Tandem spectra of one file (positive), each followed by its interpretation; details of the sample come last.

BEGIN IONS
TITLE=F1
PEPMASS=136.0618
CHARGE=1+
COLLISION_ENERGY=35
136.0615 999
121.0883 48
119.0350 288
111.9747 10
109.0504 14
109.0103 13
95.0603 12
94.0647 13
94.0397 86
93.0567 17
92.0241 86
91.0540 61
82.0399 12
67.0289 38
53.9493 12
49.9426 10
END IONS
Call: Peaks explained: 119.0350 C5H3N4+, 94.0397 C4H4N3+, 92.0241 C4H2N3+, 67.0289 C3H3N2+. The ion is C5H6N5+. Likely class: Imidazopyrimidines. Elutes at 1.9 min.

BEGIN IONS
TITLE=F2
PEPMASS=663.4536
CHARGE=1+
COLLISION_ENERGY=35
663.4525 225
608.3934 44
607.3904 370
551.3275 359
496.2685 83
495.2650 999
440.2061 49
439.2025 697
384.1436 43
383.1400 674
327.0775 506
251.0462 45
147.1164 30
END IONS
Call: Assigned ions: 495.2650 C30H40O4P+, 439.2025 C26H32O4P+, 383.1400 C22H24O4P+, 327.0775 C18H16O4P+. [M+H]+, C42H63O4P, CC(C)(C)c1ccc(OP(=O)(Oc2ccc(C(C)(C)C)cc2C(C)(C)C)Oc2ccc(C(C)(C)C)cc2C(C)(C)C)c(C(C)(C)C)c1, Tris(2,4-di-tert-butylphenyl)phosphate [level 2]. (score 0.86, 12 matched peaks). Elutes at 2.0 min.

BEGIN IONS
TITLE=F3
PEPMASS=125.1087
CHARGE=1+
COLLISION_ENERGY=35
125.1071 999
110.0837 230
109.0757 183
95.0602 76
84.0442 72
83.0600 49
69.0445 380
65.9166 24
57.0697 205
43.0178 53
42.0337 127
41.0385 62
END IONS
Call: Main product ions: 109.0757 C6H9N2+, 69.0445 C3H5N2+, 57.0697 C4H9+, 42.0337 C2H4N+. The ion is C7H13N2+. Elutes at 1.9 min.

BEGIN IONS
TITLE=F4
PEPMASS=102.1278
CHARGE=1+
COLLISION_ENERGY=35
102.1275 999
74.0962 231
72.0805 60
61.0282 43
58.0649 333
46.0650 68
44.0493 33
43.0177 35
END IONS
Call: Fragments: 74.0962 C4H12N+, 72.0805 C4H10N+, 58.0649 C3H8N+, 46.0650 C2H8N+, 44.0493 C2H6N+. The ion is C6H16N+. Elutes at 1.9 min.

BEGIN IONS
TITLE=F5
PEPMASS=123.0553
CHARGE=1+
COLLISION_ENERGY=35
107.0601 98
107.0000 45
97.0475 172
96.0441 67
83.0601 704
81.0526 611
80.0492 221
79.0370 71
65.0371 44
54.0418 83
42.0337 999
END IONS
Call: Fragments: 96.0441 C5H6NO+, 80.0492 C5H6N+, 42.0337 C2H4N+. The ion is C6H7N2O+. Elutes at 1.9 min.

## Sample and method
Organism: Homo sapiens
Instrument: Thermo Orbitrap Fusion Lumos Tribrid
Health: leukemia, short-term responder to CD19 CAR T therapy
Material: CAR-T cells
Treatment: rapamycin (mTOR inhibitor)
Method: HILIC positive mode
Sample metadata: outcome: Short term responders
Dataset: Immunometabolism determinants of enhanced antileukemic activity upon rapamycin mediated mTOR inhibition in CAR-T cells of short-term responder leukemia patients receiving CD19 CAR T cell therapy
